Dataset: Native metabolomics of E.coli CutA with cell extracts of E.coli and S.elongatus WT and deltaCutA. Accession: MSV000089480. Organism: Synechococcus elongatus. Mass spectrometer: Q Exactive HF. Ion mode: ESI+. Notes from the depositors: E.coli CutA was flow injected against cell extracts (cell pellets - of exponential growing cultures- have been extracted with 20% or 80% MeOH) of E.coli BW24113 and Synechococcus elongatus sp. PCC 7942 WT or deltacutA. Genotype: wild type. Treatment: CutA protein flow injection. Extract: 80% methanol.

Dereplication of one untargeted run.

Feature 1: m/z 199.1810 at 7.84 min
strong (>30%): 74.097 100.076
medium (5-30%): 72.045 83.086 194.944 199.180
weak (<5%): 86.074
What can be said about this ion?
C11H23N2O+; most likely C11H22N2O as [M+H]+. No structure assigned. Likely class: Organic carbonic acids and derivatives. (p = 0.96).
Peak assignments: 199.180 = C11H23N2O+ (precursor) | 100.076 = C5H10NO+ loss of C6H13N | 83.086 = C6H11+ | 74.097 = C4H12N+ | 72.045 = C3H6NO+
Structure candidates for C11H22N2O [M+H]+, most likely first: 3-cyclohexyl-1,1-diethylurea, CCN(CC)C(=O)NC1CCCCC1: 20% | none of these: 80%

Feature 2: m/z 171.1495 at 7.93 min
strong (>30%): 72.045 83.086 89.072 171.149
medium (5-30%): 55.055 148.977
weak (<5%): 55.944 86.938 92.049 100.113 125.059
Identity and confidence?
C9H19N2O+; most likely C9H18N2O as [M+H]+. No structure assigned. (p = 0.90).
Peak assignments: 171.149 = C9H19N2O+ (precursor) | 100.113 = C6H14N+ loss of C3H5NO | 89.072 = C3H9N2O+ loss of C6H10 | 83.086 = C6H11+ loss of C3H8N2O | 72.045 = C3H6NO+ loss of C6H13N | 55.055 = C4H7+
Structure candidates for C9H18N2O [M+H]+, most likely first: 3-Cyclohexyl-1,1-dimethylurea, CN(C)C(=O)NC1CCCCC1: 28% | none of these: 72%

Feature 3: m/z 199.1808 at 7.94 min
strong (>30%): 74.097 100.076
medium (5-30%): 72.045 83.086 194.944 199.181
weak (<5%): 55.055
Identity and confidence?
C11H23N2O+; most likely C11H22N2O as [M+H]+. No structure assigned. Likely class: Organic carbonic acids and derivatives. (p = 0.96).
Peak assignments: 199.181 = C11H23N2O+ (precursor) | 100.076 = C5H10NO+ loss of C6H13N | 83.086 = C6H11+ | 74.097 = C4H12N+ | 72.045 = C3H6NO+ | 55.055 = C4H7+
Structure candidates for C11H22N2O [M+H]+, most likely first: 3-cyclohexyl-1,1-diethylurea, CCN(CC)C(=O)NC1CCCCC1: 20% | none of these: 80%
